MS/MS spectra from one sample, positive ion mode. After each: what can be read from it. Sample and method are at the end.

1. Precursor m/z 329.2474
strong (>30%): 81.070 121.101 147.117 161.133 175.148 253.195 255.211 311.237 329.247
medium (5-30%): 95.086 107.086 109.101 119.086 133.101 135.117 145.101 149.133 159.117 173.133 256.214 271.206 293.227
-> Composition C22H33O2+; not identified further. Class: Steroids and steroid derivatives. May be an in-source fragment. Eluted at 3.9 min.
Assigned peaks: m/z 81.070 C6H9+; m/z 95.086 C7H11+; m/z 107.086 C8H11+; m/z 109.101 C8H13+; m/z 119.086 C9H11+; m/z 121.101 C9H13+; m/z 133.101 C10H13+ (C12H20O2 lost); m/z 135.117 C10H15+ (C12H18O2 lost); m/z 145.101 C11H13+ (C11H20O2 lost); m/z 147.117 C11H15+ (C11H18O2 lost); m/z 149.133 C11H17+ (C11H16O2 lost); m/z 159.117 C12H15+ (C10H18O2 lost); m/z 161.133 C12H17+ (C10H16O2 lost); m/z 173.133 C13H17+ (C9H16O2 lost); m/z 175.148 C13H19+ (C9H14O2 lost); m/z 253.195 C19H25+ (C3H8O2 lost); m/z 255.211 C19H27+ (C3H6O2 lost); m/z 271.206 C19H27O+ (C3H6O lost); m/z 293.227 C22H29+ (2 H2O lost); m/z 311.237 C22H31O+ (H2O lost); m/z 329.247 C22H33O2+ precursor

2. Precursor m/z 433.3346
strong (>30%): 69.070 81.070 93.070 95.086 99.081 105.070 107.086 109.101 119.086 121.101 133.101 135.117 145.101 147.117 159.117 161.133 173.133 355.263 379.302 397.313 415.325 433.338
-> Composition C27H45O4+; not identified further. Class: Steroids and steroid derivatives. Eluted at 3.8 min.
Ranked candidates for C27H44O4 [M+H]+: Calcitetrol, C=C1C(=CC=C2CCCC3(C)C2CCC3C(C)CCC(O)C(C)(C)O)CC(O)CC1O: 0.12; not listed: 0.88
Assigned peaks: m/z 69.070 C5H9+; m/z 81.070 C6H9+; m/z 93.070 C7H9+; m/z 95.086 C7H11+; m/z 99.081 C6H11O+; m/z 105.070 C8H9+; m/z 107.086 C8H11+; m/z 109.101 C8H13+; m/z 119.086 C9H11+; m/z 121.101 C9H13+; m/z 133.101 C10H13+; m/z 135.117 C10H15+; m/z 145.101 C11H13+; m/z 147.117 C11H15+; m/z 159.117 C12H15+; m/z 161.133 C12H17+; m/z 173.133 C13H17+; m/z 355.263 C24H35O2+ (C3H10O2 lost); m/z 397.313 C27H41O2+ (2 H2O lost)

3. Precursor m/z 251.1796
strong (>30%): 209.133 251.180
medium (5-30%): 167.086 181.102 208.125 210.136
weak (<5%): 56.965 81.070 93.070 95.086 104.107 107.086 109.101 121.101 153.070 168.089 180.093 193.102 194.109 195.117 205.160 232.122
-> Composition C19H23+; not identified further. Eluted at 3.9 min.
Assigned peaks: m/z 167.086 C13H11+ (C6H12 lost); m/z 181.102 C14H13+ (C5H10 lost); m/z 208.125 C16H16+•; m/z 209.133 C16H17+ (C3H6 lost); m/z 251.180 C19H23+ precursor

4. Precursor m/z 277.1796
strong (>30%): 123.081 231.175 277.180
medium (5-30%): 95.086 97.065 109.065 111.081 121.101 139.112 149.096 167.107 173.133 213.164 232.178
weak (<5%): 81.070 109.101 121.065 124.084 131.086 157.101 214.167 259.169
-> Composition C17H25O3+; not identified further. Eluted at 4.0 min.
Assigned peaks: m/z 81.070 C6H9+ (C11H16O3 lost); m/z 95.086 C7H11+ (C10H14O3 lost); m/z 97.065 C6H9O+ (C11H16O2 lost); m/z 109.065 C7H9O+ (C10H16O2 lost); m/z 109.101 C8H13+ (C9H12O3 lost); m/z 111.081 C7H11O+ (C10H14O2 lost); m/z 121.065 C8H9O+ (C9H16O2 lost); m/z 121.101 C9H13+ (C8H12O3 lost); m/z 123.081 C8H11O+ (C9H14O2 lost); m/z 131.086 C10H11+ (C7H14O3 lost); m/z 139.112 C9H15O+ (C8H10O2 lost); m/z 149.096 C10H13O+ (C7H12O2 lost); m/z 157.101 C12H13+ (C5H12O3 lost); m/z 167.107 C10H15O2+ (C7H10O lost); m/z 173.133 C13H17+ (C4H8O3 lost); m/z 213.164 C16H21+ (CH2O2 + H2O lost); m/z 231.175 C16H23O+ (CH2O2 lost); m/z 259.169 C17H23O2+ (H2O lost); m/z 277.180 C17H25O3+ precursor

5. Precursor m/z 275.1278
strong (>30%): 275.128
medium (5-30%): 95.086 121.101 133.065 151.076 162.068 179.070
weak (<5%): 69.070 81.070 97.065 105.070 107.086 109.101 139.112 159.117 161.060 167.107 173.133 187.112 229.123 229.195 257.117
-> Composition C16H19O4+; not identified further. Eluted at 3.8 min.
Assigned peaks: m/z 69.070 C5H9+; m/z 81.070 C6H9+ (C10H10O4 lost); m/z 95.086 C7H11+ (C9H8O4 lost); m/z 97.065 C6H9O+ (C10H10O3 lost); m/z 105.070 C8H9+ (C8H10O4 lost); m/z 107.086 C8H11+ (C8H8O4 lost); m/z 109.101 C8H13+ (C8H6O4 lost); m/z 121.101 C9H13+ (C7H6O4 lost); m/z 133.065 C9H9O+ (C7H10O3 lost); m/z 139.112 C9H15O+ (C7H4O3 lost); m/z 151.076 C9H11O2+ (C7H8O2 lost); m/z 159.117 C12H15+ (C4H4O4 lost); m/z 161.060 C10H9O2+ (C6H10O2 lost); m/z 162.068 C10H10O2+•; m/z 167.107 C10H15O2+ (C6H4O2 lost); m/z 173.133 C13H17+ (C3H2O4 lost); m/z 179.070 C10H11O3+ (C6H8O lost); m/z 187.112 C13H15O+ (C3H4O3 lost); m/z 229.123 C15H17O2+ (CH2O2 lost); m/z 257.117 C16H17O3+ (H2O lost); m/z 275.128 C16H19O4+ precursor

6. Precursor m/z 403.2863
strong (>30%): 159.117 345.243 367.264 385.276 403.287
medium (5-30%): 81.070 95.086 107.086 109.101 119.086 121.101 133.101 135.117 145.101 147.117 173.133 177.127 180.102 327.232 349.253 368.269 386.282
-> Composition C25H39O4+; not identified further. Class: Steroids and steroid derivatives. Eluted at 4.0 min.
Assigned peaks: m/z 81.070 C6H9+; m/z 95.086 C7H11+; m/z 107.086 C8H11+; m/z 109.101 C8H13+; m/z 119.086 C9H11+; m/z 121.101 C9H13+; m/z 133.101 C10H13+; m/z 135.117 C10H15+; m/z 145.101 C11H13+; m/z 147.117 C11H15+; m/z 159.117 C12H15+; m/z 173.133 C13H17+; m/z 177.127 C12H17O+; m/z 327.232 C22H31O2+ (C3H8O2 lost); m/z 345.243 C22H33O3+ (C3H6O lost); m/z 349.253 C25H33O+ (3 H2O lost); m/z 367.264 C25H35O2+ (2 H2O lost); m/z 385.276 C25H37O3+ (H2O lost); m/z 403.287 C25H39O4+ precursor

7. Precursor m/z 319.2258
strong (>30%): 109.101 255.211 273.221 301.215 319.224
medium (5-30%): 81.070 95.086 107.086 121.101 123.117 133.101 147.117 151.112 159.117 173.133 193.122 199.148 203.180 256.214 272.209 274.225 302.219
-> Composition C20H31O3+; not identified further. Class: Prenol lipids. Eluted at 3.9 min.
Assigned peaks: m/z 81.070 C6H9+; m/z 95.086 C7H11+; m/z 107.086 C8H11+; m/z 109.101 C8H13+; m/z 121.101 C9H13+ (C11H18O3 lost); m/z 123.117 C9H15+ (C11H16O3 lost); m/z 133.101 C10H13+ (C10H18O3 lost); m/z 147.117 C11H15+ (C9H16O3 lost); m/z 151.112 C10H15O+ (C10H16O2 lost); m/z 159.117 C12H15+ (C8H16O3 lost); m/z 173.133 C13H17+ (C7H14O3 lost); m/z 193.122 C12H17O2+ (C8H14O lost); m/z 199.148 C15H19+ (C5H12O3 lost); m/z 203.180 C15H23+ (C5H8O3 lost); m/z 255.211 C19H27+ (CH2O2 + H2O lost); m/z 273.221 C19H29O+ (CH2O2 lost); m/z 301.215 C20H29O2+ (H2O lost); m/z 319.224 C20H31O3+ precursor

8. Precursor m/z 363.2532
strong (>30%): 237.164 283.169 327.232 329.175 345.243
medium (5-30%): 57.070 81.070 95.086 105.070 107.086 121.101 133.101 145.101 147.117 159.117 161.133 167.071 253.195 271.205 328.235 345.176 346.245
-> Composition C22H35O4+; not identified further. Class: Steroids and steroid derivatives. Eluted at 4.0 min.
Assigned peaks: m/z 57.070 C4H9+; m/z 81.070 C6H9+; m/z 95.086 C7H11+; m/z 105.070 C8H9+; m/z 107.086 C8H11+; m/z 121.101 C9H13+; m/z 133.101 C10H13+; m/z 145.101 C11H13+; m/z 147.117 C11H15+; m/z 159.117 C12H15+; m/z 161.133 C12H17+; m/z 167.071 C9H11O3+ (C13H24O lost); m/z 253.195 C19H25+ (C3H10O4 lost); m/z 271.205 C19H27O+ (C3H8O3 lost); m/z 283.169 C19H23O2+ (C3H12O2 lost); m/z 327.232 C22H31O2+ (2 H2O lost); m/z 345.243 C22H33O3+ (H2O lost)

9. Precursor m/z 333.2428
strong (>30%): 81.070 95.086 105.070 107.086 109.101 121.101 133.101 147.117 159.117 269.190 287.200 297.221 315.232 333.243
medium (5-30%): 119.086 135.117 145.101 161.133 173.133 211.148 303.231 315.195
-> Composition C21H33O3+; not identified further. Eluted at 3.9 min.
Assigned peaks: m/z 81.070 C6H9+; m/z 95.086 C7H11+; m/z 105.070 C8H9+; m/z 107.086 C8H11+; m/z 109.101 C8H13+; m/z 119.086 C9H11+; m/z 121.101 C9H13+; m/z 133.101 C10H13+; m/z 135.117 C10H15+ (C11H18O3 lost); m/z 145.101 C11H13+ (C10H20O3 lost); m/z 147.117 C11H15+ (C10H18O3 lost); m/z 159.117 C12H15+ (C9H18O3 lost); m/z 161.133 C12H17+ (C9H16O3 lost); m/z 173.133 C13H17+ (C8H16O3 lost); m/z 269.190 C19H25O+ (C2H8O2 lost); m/z 287.200 C19H27O2+ (C2H6O lost); m/z 297.221 C21H29O+ (2 H2O lost); m/z 303.231 C20H31O2+ (CH2O lost); m/z 315.232 C21H31O2+ (H2O lost); m/z 333.243 C21H33O3+ precursor

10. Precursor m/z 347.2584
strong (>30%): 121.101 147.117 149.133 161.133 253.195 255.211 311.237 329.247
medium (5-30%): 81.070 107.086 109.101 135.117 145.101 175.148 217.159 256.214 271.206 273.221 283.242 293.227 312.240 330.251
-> Composition C22H35O3+; not identified further. Class: Steroids and steroid derivatives. Eluted at 3.9 min.
Ranked candidates: CC1C(=O)OC2CC3C4CCC5CC(O)CCC5(C)C4CCC3(C)C21 as [M+H]+: 0.13; Dinordeoxycholic acid, CC(C(=O)O)C1CCC2C3CCC4CC(O)CCC4(C)C3CC(O)C12C as [M+H-H2O]+: 0.06; Bis-nor-chenodeoxycholic-acid, CC(C(=O)O)C1CCC2C3C(O)CC4CC(O)CCC4(C)C3CCC12C as [M+H-H2O]+: 0.04; not listed: 0.77
Assigned peaks: m/z 81.070 C6H9+; m/z 107.086 C8H11+; m/z 109.101 C8H13+; m/z 121.101 C9H13+; m/z 135.117 C10H15+; m/z 145.101 C11H13+; m/z 147.117 C11H15+; m/z 149.133 C11H17+ (C11H18O3 lost); m/z 161.133 C12H17+ (C10H18O3 lost); m/z 175.148 C13H19+ (C9H16O3 lost); m/z 217.159 C15H21O+ (C7H14O2 lost); m/z 253.195 C19H25+ (C3H10O3 lost); m/z 255.211 C19H27+ (C3H8O3 lost); m/z 271.206 C19H27O+ (C3H8O2 lost); m/z 273.221 C19H29O+ (C3H6O2 lost); m/z 283.242 C21H31+ (CH2O2 + H2O lost); m/z 293.227 C22H29+ (3 H2O lost); m/z 311.237 C22H31O+ (2 H2O lost); m/z 329.247 C22H33O2+ (H2O lost)

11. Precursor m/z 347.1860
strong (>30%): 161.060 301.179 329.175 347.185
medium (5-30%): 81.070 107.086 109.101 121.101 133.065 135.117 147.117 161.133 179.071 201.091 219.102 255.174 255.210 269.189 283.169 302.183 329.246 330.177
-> Composition C20H27O5+; not identified further. Eluted at 3.9 min.
Assigned peaks: m/z 81.070 C6H9+; m/z 107.086 C8H11+; m/z 109.101 C8H13+; m/z 121.101 C9H13+; m/z 133.065 C9H9O+; m/z 135.117 C10H15+; m/z 147.117 C11H15+; m/z 161.060 C10H9O2+ (C10H18O3 lost); m/z 161.133 C12H17+ (C8H10O5 lost); m/z 179.071 C10H11O3+ (C10H16O2 lost); m/z 201.091 C13H13O2+ (C7H14O3 lost); m/z 219.102 C13H15O3+ (C7H12O2 lost); m/z 255.174 C18H23O+ (C2H4O4 lost); m/z 269.189 C19H25O+ (CH2O4 lost); m/z 283.169 C19H23O2+ (CH2O2 + H2O lost); m/z 301.179 C19H25O3+ (CH2O2 lost); m/z 329.175 C20H25O4+ (H2O lost); m/z 347.185 C20H27O5+ precursor

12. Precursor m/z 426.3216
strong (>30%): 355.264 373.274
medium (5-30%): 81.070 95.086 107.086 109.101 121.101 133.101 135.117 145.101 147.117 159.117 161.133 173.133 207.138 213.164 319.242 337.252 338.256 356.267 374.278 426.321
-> [M+NH4]+ of C24H40O5. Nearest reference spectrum cholic acid, CC(CCC(=O)O)C1CCC2C3C(O)CC4CC(O)CCC4(C)C3CC(O)C12C; the fit is partial, so an isomer is as likely. Belongs to Lipids and lipid-like molecules > Steroids and steroid derivatives. Eluted at 3.9 min.
Assigned peaks: m/z 81.070 C6H9+; m/z 95.086 C7H11+; m/z 107.086 C8H11+; m/z 109.101 C8H13+; m/z 121.101 C9H13+; m/z 133.101 C10H13+; m/z 135.117 C10H15+; m/z 145.101 C11H13+; m/z 147.117 C11H15+; m/z 159.117 C12H15+; m/z 161.133 C12H17+; m/z 173.133 C13H17+; m/z 207.138 C13H19O2+; m/z 213.164 C16H21+; m/z 337.252 C24H33O+ (H11NO4 lost); m/z 355.264 C24H35O2+ (H9NO3 lost); m/z 373.274 C24H37O3+ (2 H2O + NH3 lost); m/z 426.321 C24H44NO5+ precursor

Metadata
Species: Rattus norvegicus
MS platform: Q Exactive
Sample metadata: material: feces
Title: ONR RatStudy
Repository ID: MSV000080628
